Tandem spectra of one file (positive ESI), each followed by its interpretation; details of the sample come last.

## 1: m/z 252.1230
150.0778:261 151.0818:337 167.0701:190[C9H11O3+ (loss of C4H7NO)] 206.1173:218[C12H16NO2+ (loss of CH2O2)] 216.1020:999[C13H14NO2+ (loss of 2 H2O)] 220.0969:292[C12H14NO3+ (loss of CH4O)] 234.0773:169 234.1123:999[C13H16NO3+ (loss of H2O)] 234.1488:215 252.1234:763[precursor]
ID: C13H18NO4+; most likely C13H17NO4 as [M+H]+. No structure assigned. Confidence 0.92. RT = 181 s

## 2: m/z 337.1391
277.1185:136[C14H17N2O4+ (loss of C2H4O2)] 291.1329:143 301.1153:112 305.1137:175[C15H17N2O5+ (loss of CH4O)] 305.1503:103 319.0922:98 319.1288:522[C16H19N2O5+ (loss of H2O)] 319.1656:186 320.1151:121[C16H18NO6+ (loss of NH3)] 337.1392:999[precursor]
ID: Composition C16H21N2O6+; not identified further. Confidence 0.99. RT = 181 s

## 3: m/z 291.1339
81.0705:59[C6H9+] 141.0912:58[C8H13O2+] 151.0616:107 229.1337:92[C14H17N2O+ (loss of CH2O3)] 231.1144:62[C13H15N2O2+ (loss of C2H4O2)] 245.1295:105[C14H17N2O2+ (loss of CH2O2)] 246.1116:58 259.1082:72[C14H15N2O3+ (loss of CH4O)] 273.1239:228[C15H17N2O3+ (loss of H2O)] 291.1349:999[precursor]
ID: Composition C15H19N2O4+; not identified further. Confidence 0.99. RT = 182 s

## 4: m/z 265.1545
138.1024:57 203.1181:29[C12H15N2O+ (loss of C2H6O2)] 206.1172:46 219.1494:129[C13H19N2O+ (loss of CH2O2)] 233.0929:42 233.1285:42[C13H17N2O2+ (loss of CH4O)] 247.1084:92 247.1445:495[C14H19N2O2+ (loss of H2O)] 248.1378:34 265.1562:999[precursor]
ID: Composition C14H21N2O3+; not identified further. Confidence 1.00. RT = 184 s

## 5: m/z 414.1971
83.0498:94[C5H7O+] 99.0445:238[C5H7O2+] 111.0444:170[C6H7O2+] 127.0392:194[C6H7O3+] 141.0548:103[C7H9O3+] 145.0496:101[C6H9O4+] 155.0339:303[C7H7O4+] 169.0495:999[C8H9O4+] 173.0446:128[C7H9O5+] 187.0601:189[C8H11O5+]
ID: C16H32NO11+; most likely C16H28O11 as [M+NH4]+. No structure assigned. Likely class: Organooxygen compounds. Confidence 0.95. RT = 187 s

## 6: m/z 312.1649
93.0340:398[C6H5O+] 111.0443:355[C6H7O2+] 139.0390:944[C7H7O3+] 153.0547:629[C8H9O3+] 171.0652:710[C8H11O4+] 181.0495:464[C9H9O4+] 195.0652:354[C10H11O4+] 213.0757:999[C10H13O5+ (loss of C2H13NO3)] 231.0860:799 245.1019:629[C11H17O6+ (loss of CH9NO2)]
ID: C12H26NO8+; most likely C12H22O8 as [M+NH4]+. No structure assigned. Confidence 0.92. RT = 188 s

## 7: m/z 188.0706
84.0450:44[C4H6NO+] 111.0443:37[C6H7O2+ (loss of C5H3N)] 115.0544:42[C9H7+ (loss of C2H3NO2)] 128.0707:47 142.0652:62[C10H8N+ (loss of CH2O2)] 153.0910:29 160.0757:802[C10H10NO+ (loss of CO)] 170.0601:156[C11H8NO+ (loss of H2O)] 170.0962:174 188.0706:999[precursor]
ID: Composition C11H10NO2+; not identified further. Confidence 1.00. RT = 190 s

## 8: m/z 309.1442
138.0913:99[C8H12NO+] 246.1125:92[C14H16NO3+ (loss of CH5NO2)] 247.1444:88[C14H19N2O2+ (loss of CH2O3)] 263.1391:102[C14H19N2O3+ (loss of CH2O2)] 265.1543:125 273.1227:96 277.1188:110[C14H17N2O4+ (loss of CH4O)] 291.1341:430[C15H19N2O4+ (loss of H2O)] 292.1163:138 309.1450:999[precursor]
ID: Composition C15H21N2O5+; not identified further. Confidence 0.99. RT = 190 s

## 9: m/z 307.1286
88.0762:379[C4H10NO+] 243.1339:160 247.1102:83 257.0941:70 261.1245:174[C14H17N2O3+ (loss of CH2O2)] 275.1033:126[C14H15N2O4+ (loss of CH4O)] 275.1396:224 289.1181:326[C15H17N2O4+ (loss of H2O)] 289.1549:236 307.1291:999[precursor]
ID: Composition C15H19N2O5+; not identified further. Confidence 0.99. RT = 194 s

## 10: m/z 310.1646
88.0398:176[C3H6NO2+] 149.0960:66[C10H13O+] 192.1018:88[C11H14NO2+] 250.1444:127[C14H20NO3+ (loss of C2H4O2)] 252.1232:69[C13H18NO4+ (loss of C3H6O)] 278.1033:77 292.1190:123 292.1560:64[C16H22NO4+ (loss of H2O)] 293.1483:81 310.1652:999[precursor]
ID: Composition C16H24NO5+; not identified further. Confidence 1.00. RT = 197 s

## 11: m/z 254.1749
114.0916:34[C6H12NO+] 194.1538:37[C12H20NO+ (loss of C2H4O2)] 204.1019:47 208.0963:26 218.1538:133[C14H20NO+ (loss of 2 H2O)] 222.1116:31 236.0919:51 236.1283:84 236.1644:157[C14H22NO2+ (loss of H2O)] 254.1749:999[precursor]
ID: Composition C14H24NO3+; not identified further. Confidence 0.99. RT = 199 s

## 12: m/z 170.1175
84.0814:17 96.0812:22[C6H10N+ (loss of C3H6O2)] 109.1015:21[C8H13+ (loss of CH3NO2)] 110.0604:32[C6H8NO+ (loss of C3H8O)] 124.1122:53[C8H14N+ (loss of CH2O2)] 128.0706:17 134.0965:22[C9H12N+ (loss of 2 H2O)] 152.0342:16 152.1070:476[C9H14NO+ (loss of H2O)] 170.1174:999[precursor]
ID: C9H16NO2+; most likely C9H15NO2 as [M+H]+. No structure assigned. Confidence 0.85. RT = 199 s

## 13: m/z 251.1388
120.0811:87[C8H10N+] 177.1024:138[C10H13N2O+ (loss of C3H6O2)] 191.1189:85[C11H15N2O+ (loss of C2H4O2)] 205.1351:43[C12H17N2O+ (loss of CH2O2)] 206.1176:46[C12H16NO2+ (loss of CH3NO)] 219.1129:164[C12H15N2O2+ (loss of CH4O)] 233.0921:49 233.1286:111[C13H17N2O2+ (loss of H2O)] 234.1124:52[C13H16NO3+ (loss of NH3)] 251.1395:999[precursor]
ID: C13H19N2O3+; most likely C13H18N2O3 as [M+H]+. No structure assigned. Likely class: Carboxylic acids and derivatives. Confidence 0.82. RT = 201 s

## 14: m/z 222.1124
99.0445:153[C5H7O2+] 108.0811:324[C7H10N+] 122.0966:147[C8H12N+] 150.0914:602[C9H12NO+ (loss of C3H4O2)] 179.1066:142[C11H15O2+ (loss of HNCO)] 190.0862:259[C11H12NO2+ (loss of CH4O)] 190.1223:160 204.1019:782[C12H14NO2+ (loss of H2O)] 204.1381:282 222.1129:999[precursor]
ID: Composition C12H16NO3+; not identified further. Confidence 1.00. RT = 203 s

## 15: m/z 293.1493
127.0391:54[C6H7O3+] 130.0864:68[C6H12NO2+] 136.0757:62[C8H10NO+] 233.1296:76[C13H17N2O2+ (loss of C2H4O2)] 247.1440:51[C14H19N2O2+ (loss of CH2O2)] 248.1276:52 261.1237:129[C14H17N2O3+ (loss of CH4O)] 275.1389:385[C15H19N2O3+ (loss of H2O)] 276.1222:67 293.1505:999[precursor]
ID: Composition C15H21N2O4+; not identified further. Confidence 1.00. RT = 203 s

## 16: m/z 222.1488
99.0444:47[C5H7O2+] 108.0811:113[C7H10N+] 122.0966:46[C8H12N+] 150.0913:205[C9H12NO+ (loss of C4H8O)] 179.1065:47[C11H15O2+ (loss of C2H5N)] 190.0860:86 190.1224:51[C12H16NO+ (loss of CH4O)] 204.1019:107 204.1383:109[C13H18NO+ (loss of H2O)] 222.1486:999[precursor]
ID: Composition C13H20NO2+; not identified further. Confidence 1.00. RT = 204 s

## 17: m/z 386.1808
85.0290:494[C4H5O2+] 287.1281:494[C17H19O4+ (loss of CH9NO4)] 305.1022:604[C16H17O6+ (loss of C2H11NO2)] 305.1386:580[C17H21O5+ (loss of CH7NO3)] 333.0966:587 333.1339:927[C18H21O6+ (loss of 2 H2O + NH3)] 351.1075:808 351.1443:999[C18H23O7+ (loss of H2O + NH3)] 369.1179:539 369.1556:519[C18H25O8+ (loss of NH3)]
ID: C18H28NO8+; most likely C18H24O8 as [M+NH4]+. No structure assigned. Confidence 0.96. RT = 206 s

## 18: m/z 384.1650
83.0497:507[C5H7O+] 111.0444:582[C6H7O2+] 171.0656:540[C8H11O4+] 285.1124:340[C17H17O4+ (loss of CH9NO4)] 303.1228:504[C17H19O5+ (loss of CH7NO3)] 321.1344:365[C17H21O6+ (loss of CH5NO2)] 331.1178:557[C18H19O6+ (loss of 2 H2O + NH3)] 349.1289:999[C18H21O7+ (loss of H2O + NH3)] 366.1556:323[C18H24NO7+ (loss of H2O)] 367.1400:883[C18H23O8+ (loss of NH3)]
ID: Composition C18H26NO8+; not identified further. Confidence 1.00. RT = 208 s

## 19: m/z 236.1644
91.0547:23[C7H7+] 96.0813:19[C6H10N+] 114.0917:41[C6H12NO+] 152.1070:18[C9H14NO+ (loss of C5H8O)] 176.1068:25[C11H14NO+ (loss of C3H8O)] 190.1227:25[C12H16NO+ (loss of C2H6O)] 204.1018:34 218.1194:54 218.1538:252[C14H20NO+ (loss of H2O)] 236.1644:999[precursor]
ID: Composition C14H22NO2+; not identified further. Confidence 1.00. RT = 208 s

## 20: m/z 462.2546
75.0447:999[C3H7O2+] 89.0602:887[C4H9O2+] 113.0601:324[C6H9O2+] 117.0549:777[C5H9O3+] 129.0549:584[C6H9O3+] 131.0704:675[C6H11O3+] 135.0653:317[C5H11O4+] 159.0652:726[C7H11O4+] 445.2260:534 462.2508:342[precursor]
ID: C18H40NO12+; most likely C18H36O12 as [M+NH4]+. No structure assigned. Confidence 0.95. RT = 209 s

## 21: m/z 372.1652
101.0603:292[C5H9O2+] 245.1176:281[C15H17O3+] 273.1128:490[C16H17O4+ (loss of CH9NO4)] 291.1233:551[C16H19O5+ (loss of CH7NO3)] 301.1075:290[C17H17O5+ (loss of H9NO3)] 309.1340:319[C16H21O6+ (loss of CH5NO2)] 319.1183:718[C17H19O6+ (loss of 2 H2O + NH3)] 319.1546:304 337.1287:999[C17H21O7+ (loss of H2O + NH3)] 355.1396:565[C17H23O8+ (loss of NH3)]
ID: C17H26NO8+; most likely C17H22O8 as [M+NH4]+. No structure assigned. Confidence 0.94. RT = 212 s

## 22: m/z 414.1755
99.0446:307[C5H7O2+] 127.0392:292[C6H7O3+] 155.0339:385[C7H7O4+] 169.0496:999[C8H9O4+] 201.0761:304[C9H13O5+] 315.1229:302[C18H19O5+ (loss of CH9NO4)] 333.1339:367[C18H21O6+ (loss of CH7NO3)] 361.1285:478[C19H21O7+ (loss of 2 H2O + NH3)] 379.1395:702[C19H23O8+ (loss of H2O + NH3)] 397.1532:326
ID: Composition C19H28NO9+; not identified further. Confidence 1.00. RT = 213 s

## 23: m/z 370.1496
85.0290:436[C4H5O2+] 99.0445:432[C5H7O2+] 289.1075:516[C16H17O5+ (loss of CH7NO3)] 307.1184:466[C16H19O6+ (loss of CH5NO2)] 317.1022:572[C17H17O6+ (loss of 2 H2O + NH3)] 317.1389:620 335.1133:999[C17H19O7+ (loss of H2O + NH3)] 335.1501:769 353.1252:769[C17H21O8+ (loss of NH3)] 353.1624:455
ID: Composition C17H24NO8+; not identified further. Confidence 0.97. RT = 215 s

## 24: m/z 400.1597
273.1126:347[C16H17O4+] 301.1071:374[C17H17O5+ (loss of CH9NO4)] 301.1436:277 319.1179:559[C17H19O6+ (loss of CH7NO3)] 337.1284:350[C17H21O7+ (loss of CH5NO2)] 347.1124:603[C18H19O7+ (loss of 2 H2O + NH3)] 347.1498:487 365.1233:999[C18H21O8+ (loss of H2O + NH3)] 365.1608:495 383.1300:525
ID: C18H26NO9+; most likely C18H22O9 as [M+NH4]+. No structure assigned. Confidence 0.97. RT = 215 s

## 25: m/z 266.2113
98.0968:83[C6H12N+] 152.1434:96[C10H18N+] 154.1226:654[C9H16NO+] 180.1382:371[C11H18NO+ (loss of C5H10O)] 198.1488:295[C11H20NO2+ (loss of C5H8)] 230.1174:95 234.1120:67 248.1279:338 248.2005:95 266.2110:999[precursor]
ID: Composition C16H28NO2+; not identified further. Confidence 0.99. RT = 216 s

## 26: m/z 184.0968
81.0704:39 96.0813:58[C6H10N+ (loss of C3H4O3)] 110.0604:595[C6H8NO+ (loss of C3H6O2)] 124.0759:721[C7H10NO+ (loss of C2H4O2)] 125.0599:68[C7H9O2+ (loss of C2H5NO)] 142.0863:78[C7H12NO2+ (loss of C2H2O)] 152.0706:999[C8H10NO2+ (loss of CH4O)] 166.0854:51 166.1229:42 184.0968:386[precursor]
ID: C9H14NO3+; most likely C9H13NO3 as [M+H]+. No structure assigned. Confidence 0.82. RT = 216 s

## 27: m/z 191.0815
99.0444:14 113.0600:26 131.0854:13 141.0544:11 145.1011:18 147.0553:748[C8H7N2O+ (loss of C2H4O)] 163.0869:13 173.0711:186[C10H9N2O+ (loss of H2O)] 173.1074:70 191.0817:999[precursor]
ID: Composition C10H11N2O2+; not identified further. Confidence 1.00. RT = 217 s

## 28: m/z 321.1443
88.0763:325[C4H10NO+] 124.0761:70[C7H10NO+] 243.1165:68 261.1246:160[C14H17N2O3+ (loss of C2H4O2)] 275.1370:101 289.1186:215[C15H17N2O4+ (loss of CH4O)] 303.1334:281 303.1693:76 304.1185:71[C16H18NO5+ (loss of NH3)] 321.1443:999[precursor]
ID: Composition C16H21N2O5+; not identified further. Confidence 0.97. RT = 221 s

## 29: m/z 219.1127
130.0651:28 132.0444:24[C8H6NO+ (loss of C4H9NO)] 132.0808:68[C9H10N+ (loss of C3H5NO2)] 159.0917:636[C10H11N2+ (loss of C2H4O2)] 160.0756:999[C10H10NO+ (loss of C2H5NO)] 177.1022:327[C10H13N2O+ (loss of C2H2O)] 201.1023:178[C12H13N2O+ (loss of H2O)] 201.1389:25 202.0861:85[C12H12NO2+ (loss of NH3)] 219.1136:230[precursor]
ID: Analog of C5:0 Serotonin (CCCCC(=O)NCCc1c[nH]c2ccc(O)cc12); mass difference -42.0470, -C3H6. (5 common, 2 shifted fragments) Ion C12H15N2O2+, neutral C12H14N2O2. Treat the relationship as a lead only. RT = 230 s

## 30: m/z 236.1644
96.0812:20[C6H10N+] 105.0702:31[C8H9+] 114.0916:44[C6H12NO+] 152.1070:20[C9H14NO+ (loss of C5H8O)] 176.1068:15[C11H14NO+ (loss of C3H8O)] 190.1226:22[C12H16NO+ (loss of C2H6O)] 204.1019:56 208.1694:14[C13H22NO+ (loss of CO)] 218.1539:282[C14H20NO+ (loss of H2O)] 236.1643:999[precursor]
ID: Composition C14H22NO2+; not identified further. Confidence 1.00. RT = 232 s

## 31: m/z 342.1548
80.0501:999[C5H6N+] 98.0605:571[C5H8NO+] 117.0549:590[C5H9O3+] 261.1128:465[C15H17O4+ (loss of CH7NO3)] 279.1225:356[C15H19O5+ (loss of CH5NO2)] 282.1334:847[C14H20NO5+ (loss of C2H4O2)] 289.1075:378[C16H17O5+ (loss of 2 H2O + NH3)] 307.1184:819[C16H19O6+ (loss of H2O + NH3)] 325.1272:772 342.1540:482[precursor]
ID: Composition C16H24NO7+; not identified further. Confidence 0.99. RT = 233 s

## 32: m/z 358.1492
148.1118:300 231.1018:335[C14H15O3+] 259.1330:278 277.1081:547[C15H17O5+ (loss of CH7NO3)] 295.1188:448[C15H19O6+ (loss of CH5NO2)] 305.1027:530[C16H17O6+ (loss of 2 H2O + NH3)] 305.1394:497 323.1138:999[C16H19O7+ (loss of H2O + NH3)] 323.1500:549 341.1238:711[C16H21O8+ (loss of NH3)]
ID: Composition C16H24NO8+; not identified further. Confidence 1.00. RT = 235 s

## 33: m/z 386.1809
287.1277:456[C17H19O4+ (loss of CH9NO4)] 305.1022:365[C16H17O6+ (loss of C2H11NO2)] 305.1383:593[C17H21O5+ (loss of CH7NO3)] 315.1227:404[C18H19O5+ (loss of H9NO3)] 324.0230:335 333.1333:790[C18H21O6+ (loss of 2 H2O + NH3)] 351.1064:592 351.1438:999[C18H23O7+ (loss of H2O + NH3)] 369.0450:715 369.1546:592[C18H25O8+ (loss of NH3)]
ID: C18H28NO8+; most likely C18H24O8 as [M+NH4]+. No structure assigned. Confidence 0.95. RT = 239 s

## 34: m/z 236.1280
114.0916:18 147.0678:39 161.0836:26 162.1276:29 176.1069:135[C11H14NO+ (loss of C2H4O2)] 204.1019:999[C12H14NO2+ (loss of CH4O)] 218.0813:92 218.1180:29 218.1537:123 236.1282:333[precursor]
ID: C13H18NO3+; most likely C13H17NO3 as [M+H]+. No structure assigned. Confidence 0.88. RT = 239 s

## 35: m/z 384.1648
99.0444:250[C5H7O2+] 285.1126:334[C17H17O4+ (loss of CH9NO4)] 303.1230:564[C17H19O5+ (loss of CH7NO3)] 321.1319:456 331.1178:577[C18H19O6+ (loss of 2 H2O + NH3)] 331.1550:324 349.1287:999[C18H21O7+ (loss of H2O + NH3)] 349.1657:314 367.1388:935[C18H23O8+ (loss of NH3)] 384.1664:370[precursor]
ID: Composition C18H26NO8+; not identified further. Confidence 1.00. RT = 239 s

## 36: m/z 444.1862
285.1124:360[C17H17O4+] 299.1281:392[C18H19O4+] 327.1223:370 331.1176:343[C18H19O6+] 345.1333:634[C19H21O6+ (loss of CH9NO4)] 363.1438:643[C19H23O7+ (loss of CH7NO3)] 373.1281:488[C20H21O7+ (loss of H9NO3)] 391.1382:935 409.1507:999[C20H25O9+ (loss of H2O + NH3)] 427.1625:383[C20H27O10+ (loss of NH3)]
ID: C20H30NO10+; most likely C20H26O10 as [M+NH4]+. No structure assigned. Confidence 0.97. RT = 243 s

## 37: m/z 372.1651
89.0603:283[C4H9O2+] 117.0549:999[C5H9O3+] 133.0861:197[C6H13O3+] 245.1172:102[C15H17O3+] 273.1123:144[C16H17O4+ (loss of CH9NO4)] 291.1227:211[C16H19O5+ (loss of CH7NO3)] 309.1332:138[C16H21O6+ (loss of CH5NO2)] 319.1174:228[C17H19O6+ (loss of 2 H2O + NH3)] 337.1281:374[C17H21O7+ (loss of H2O + NH3)] 355.1386:187[C17H23O8+ (loss of NH3)]
ID: C17H26NO8+; most likely C17H22O8 as [M+NH4]+. No structure assigned. Confidence 0.89. RT = 244 s

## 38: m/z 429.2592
119.0857:85[C9H11+] 124.0759:156[C7H10NO+] 147.1169:141[C11H15+] 148.0757:155[C9H10NO+] 166.0862:257[C9H12NO2+] 192.1384:91[C12H18NO+] 375.2275:171[C21H31N2O4+ (loss of 3 H2O)] 393.2385:493[C21H33N2O5+ (loss of 2 H2O)] 411.2491:999[C21H35N2O6+ (loss of H2O)] 429.2579:165[precursor]
ID: C21H37N2O7+; most likely C21H36N2O7 as [M+H]+. No structure assigned. Confidence 0.97. RT = 246 s

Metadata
Source given for the study: environmental samples
Acquired on: Q Exactive
Sample: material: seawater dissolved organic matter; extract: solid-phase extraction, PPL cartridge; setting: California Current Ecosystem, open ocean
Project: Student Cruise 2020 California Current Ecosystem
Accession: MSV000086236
